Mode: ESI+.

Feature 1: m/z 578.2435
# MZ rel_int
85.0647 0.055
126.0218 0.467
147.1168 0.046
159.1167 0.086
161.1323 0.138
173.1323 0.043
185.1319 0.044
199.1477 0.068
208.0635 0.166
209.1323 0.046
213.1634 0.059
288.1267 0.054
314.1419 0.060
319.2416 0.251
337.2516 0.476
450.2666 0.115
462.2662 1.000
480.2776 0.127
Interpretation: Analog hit: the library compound | CC(CCC(=O)NCCS(=O)(=O)O)C1CCC2C3C(O)CC4CC(OS(=O)(=O)O)CCC4(C)C3CCC12C | [M+H]+ | delta -2.0157 | -H2. Formula C26H43NO9S2, [M+H]+. Likely change: two fewer hydrogens (one more ring or double bond). The formula is firmer than the structure. RT = 8.8 min.
Peak formulas, by exact mass: 337.2516 C24H33O+; 319.2416 C24H31+; 314.1419 C15H24NO4S+; 288.1267 C13H22NO4S+; 213.1634 C16H21+; 209.1323 C16H17+; 208.0635 C7H14NO4S+; 199.1477 C15H19+; 185.1319 C14H17+; 173.1323 C13H17+; 161.1323 C12H17+; 159.1167 C12H15+; 147.1168 C11H15+; 126.0218 C2H8NO3S+

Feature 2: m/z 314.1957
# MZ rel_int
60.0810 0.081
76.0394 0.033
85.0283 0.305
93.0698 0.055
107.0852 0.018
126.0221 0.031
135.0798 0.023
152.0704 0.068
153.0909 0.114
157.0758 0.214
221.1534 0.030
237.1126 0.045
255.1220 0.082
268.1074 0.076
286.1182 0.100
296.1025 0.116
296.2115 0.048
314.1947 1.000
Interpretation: CAR 9:2;O, C16H27NO5, [M+H]+; acylcarnitine by its class-specific fragments. Only the carbons, unsaturation and extra oxygens of the chain are known. RT = 8.9 min.
Peak formulas, by exact mass: 314.1947 precursor; 255.1220 C13H19O5+ (C3H9N lost); 237.1126 C13H17O4+ (C3H11NO lost); 221.1534 C14H21O2+ (C2H7NO3 lost); 153.0909 C9H13O2+; 152.0704 C8H10NO2+; 135.0798 C9H11O+; 107.0852 C8H11+; 93.0698 C7H9+; 85.0283 C4H5O2+; 76.0394 C2H6NO2+; 60.0810 C3H10N+

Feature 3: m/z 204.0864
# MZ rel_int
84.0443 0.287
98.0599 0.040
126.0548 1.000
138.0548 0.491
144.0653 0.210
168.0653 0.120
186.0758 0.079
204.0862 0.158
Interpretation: Ion formula C8H14NO5+; adduct and structure open. Class: Organooxygen compounds. RT = 8.9 min.
Peak formulas, by exact mass: 204.0862 precursor; 186.0758 C8H12NO4+ (H2O lost); 168.0653 C8H10NO3+ (2 H2O lost); 144.0653 C6H10NO3+ (C2H4O2 lost); 138.0548 C7H8NO2+ (CH6O3 lost); 126.0548 C6H8NO2+ (C2H6O3 lost); 98.0599 C5H8NO+; 84.0443 C4H6NO+

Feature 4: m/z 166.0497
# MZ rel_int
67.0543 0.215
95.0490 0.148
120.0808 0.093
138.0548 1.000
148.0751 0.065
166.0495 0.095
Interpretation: Ion formula C8H8NO3+; adduct and structure open. May be an in-source fragment. RT = 8.9 min.
Peak formulas, by exact mass: 166.0495 precursor; 138.0548 C7H8NO2+ (CO lost); 95.0490 C6H7O+ (C2HNO2 lost); 67.0543 C5H7+ (C3HNO3 lost)

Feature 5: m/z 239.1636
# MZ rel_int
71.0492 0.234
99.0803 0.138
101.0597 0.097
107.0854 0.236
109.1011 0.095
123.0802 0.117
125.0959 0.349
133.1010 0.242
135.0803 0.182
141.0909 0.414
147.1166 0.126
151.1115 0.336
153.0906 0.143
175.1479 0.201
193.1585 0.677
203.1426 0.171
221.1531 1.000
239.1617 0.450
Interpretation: Ion formula C14H23O3+; adduct and structure open. RT = 8.9 min.
Peak formulas, by exact mass: 239.1617 precursor; 221.1531 C14H21O2+ (H2O lost); 203.1426 C14H19O+ (2 H2O lost); 193.1585 C13H21O+ (CH2O2 lost); 175.1479 C13H19+ (CH2O2 + H2O lost); 153.0906 C9H13O2+ (C5H10O lost); 151.1115 C10H15O+ (C4H8O2 lost); 147.1166 C11H15+ (C3H8O3 lost); 141.0909 C8H13O2+ (C6H10O lost); 135.0803 C9H11O+; 133.1010 C10H13+; 125.0959 C8H13O+; 123.0802 C8H11O+; 109.1011 C8H13+; 107.0854 C8H11+; 101.0597 C5H9O2+; 99.0803 C6H11O+; 71.0492 C4H7O+

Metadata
Organism: Homo sapiens
Material: meconium
Method: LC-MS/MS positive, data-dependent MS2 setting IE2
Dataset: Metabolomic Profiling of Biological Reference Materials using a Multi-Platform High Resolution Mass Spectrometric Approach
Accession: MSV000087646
